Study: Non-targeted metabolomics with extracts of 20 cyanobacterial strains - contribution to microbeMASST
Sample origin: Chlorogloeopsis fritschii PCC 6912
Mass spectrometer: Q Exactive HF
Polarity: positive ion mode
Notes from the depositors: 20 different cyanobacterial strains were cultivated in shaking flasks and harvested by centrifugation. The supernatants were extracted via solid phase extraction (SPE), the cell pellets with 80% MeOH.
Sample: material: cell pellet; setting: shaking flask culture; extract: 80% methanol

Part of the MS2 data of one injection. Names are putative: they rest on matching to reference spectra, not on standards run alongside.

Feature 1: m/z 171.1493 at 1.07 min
55.0550 9 C4H7+
72.0450 85 C3H6NO+
83.0861 26 C6H11+
89.0715 100 C3H9N2O+
171.1493 86 C9H19N2O+ precursor
Assignment: Ion C9H19N2O+, likely [M+H]+ of C9H18N2O; structure open. (p = 0.91).
Ranked candidates for C9H18N2O [M+H]+: 3-Cyclohexyl-1,1-dimethylurea, CN(C)C(=O)NC1CCCCC1, p=0.28; none of these, p=0.72

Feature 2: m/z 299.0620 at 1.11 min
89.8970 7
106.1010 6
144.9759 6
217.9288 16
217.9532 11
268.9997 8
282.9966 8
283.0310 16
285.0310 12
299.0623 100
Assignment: Unknown.

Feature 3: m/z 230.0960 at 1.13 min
60.0815 31 C3H10N+ protonated trimethylamine
69.0580 4
100.0220 4 C4H6NS+
127.0327 100 C5H7N2S+
186.1061 33 C8H16N3S+
230.0958 8 C9H16N3O2S+ precursor
Assignment: C9H16N3O2S, seen as [M]+. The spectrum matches Ergothioneine, c1(=S)[nH]cc(CC(C(=O)O)[N+](C)(C)C)[nH]1 (MSI level 2).

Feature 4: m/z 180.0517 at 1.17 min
108.0196 1 C4H2N3O+
110.0352 3 C4H4N3O+
110.0715 1
125.0348 1
125.0459 2 C4H5N4O+
135.0303 2 C5H3N4O+
135.0667 1
137.0458 1
138.0664 1
139.0614 1
149.0459 2
151.0614 2
152.0568 4 C5H6N5O+
152.0932 1
153.0408 3 C5H5N4O2+
163.0252 9
163.0598 1
165.0649 1
180.0517 100 C6H6N5O2+ precursor
Assignment: [M+H]+ of C6H5N5O2. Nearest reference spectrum Xanthopterin, N=c1nc(O)c2[nH]c(=O)cnc2[nH]1; the fit is partial, so an isomer is as likely.

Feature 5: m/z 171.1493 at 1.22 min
55.0549 10 C4H7+
57.0342 32 C3H5O+
69.0341 95 C4H5O+
72.0450 87 C3H6NO+
75.0448 11
83.0861 27 C6H11+
85.0289 13
89.0714 100 C3H9N2O+
97.0289 62
97.0652 4 C6H9O+
113.0600 18
115.0392 8
125.0236 5
130.9820 8
144.9981 6
171.1493 91 C9H19N2O+ precursor
Assignment: Ion C9H19N2O+, likely [M+H]+ of C9H18N2O; structure open. (p = 0.98)

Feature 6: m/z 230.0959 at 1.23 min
60.0815 29 C3H10N+ protonated trimethylamine
100.0221 4 C4H6NS+
127.0327 100 C5H7N2S+
186.1061 34 C8H16N3S+
230.0958 7 C9H16N3O2S+ precursor
Assignment: Neutral formula C9H15N3O2S ([M+H]+); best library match Ergothioneine, SMILES C[N+](C)(C)C(Cc1c[nH]c(=S)[nH]1)C(=O)[O-].

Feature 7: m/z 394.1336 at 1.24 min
120.9176 3
188.0537 7 C5H11NNaO5+
218.0650 50
218.9312 10
262.0630 4
262.0909 42
394.1356 100 C14H21N5NaO7+ precursor
Assignment: Ion C14H21N5NaO7+, likely [M+Na]+ of C14H21N5O7; structure open. Another ion of the same compound would help confirm this. (p = 0.90)

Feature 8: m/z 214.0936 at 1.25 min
86.0354 5
90.0555 6 C3H8NO2+
113.9641 5
125.0458 12 C4H5N4O+
126.0777 5
137.0462 6 C5H5N4O+
141.0408 7 C4H5N4O2+
141.0645 19
154.0724 100 C5H8N5O+
182.0677 10 C6H8N5O2+
214.0934 45 C7H12N5O3+ precursor
Assignment: Ion C7H12N5O3+, likely [M+H]+ of C7H11N5O3; structure open. (p = 0.99).
Ranked candidates for C7H11N5O3 [M+H]+: COC(=O)CNc1nc(N)[nH]c(=O)c1N (in silico), p=0.18; none of these, p=0.82

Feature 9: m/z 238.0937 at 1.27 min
165.0645 4
165.0783 4
177.0645 25 C7H7N5O+•
178.0725 64 C7H8N5O+
180.0512 8
192.0880 38 C8H10N5O+
193.0736 8
194.0674 42 C7H8N5O2+
195.9969 12
202.0730 13 C9H8N5O+
220.0832 100 C9H10N5O2+
221.0682 5 C9H9N4O3+
238.0937 82 C9H12N5O3+ precursor
Assignment: Putatively Biopterin (C9H11N5O3, [M+H]+): CC(O)C(O)c1cnc2[nH]c(N)nc(=O)c2n1

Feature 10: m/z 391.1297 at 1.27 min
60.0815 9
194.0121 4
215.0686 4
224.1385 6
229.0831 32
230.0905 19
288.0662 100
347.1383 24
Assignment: Not annotated.

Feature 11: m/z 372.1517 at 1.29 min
73.0289 6 C3H5O2+
73.0473 7
91.0578 17
123.0551 6 C6H7N2O+
136.0620 5 C5H6N5+
154.0729 5 C5H8N5O+
165.0649 27 C6H7N5O+•
166.0723 11
168.0880 26
179.0802 8
180.0874 11 C6H14NO5+
196.0830 69
222.0981 26 C8H16NO6+
240.0818 5
240.1093 100 C9H14N5O3+
286.0096 11
Assignment: Ion C14H22N5O7+, likely [M+H]+ of C14H21N5O7; structure open. (p = 0.96)

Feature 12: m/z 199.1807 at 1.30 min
72.0448 8 C3H6NO+
74.0970 100 C4H12N+
83.0860 7 C6H11+
100.0762 28 C5H10NO+
194.9431 7
199.1806 24 C11H23N2O+ precursor
Assignment: Ion C11H23N2O+, likely [M+H]+ of C11H22N2O; structure open. (p = 0.95).
Ranked candidates for C11H22N2O [M+H]+: 3-cyclohexyl-1,1-diethylurea, CCN(CC)C(=O)NC1CCCCC1, p=0.20; none of these, p=0.80
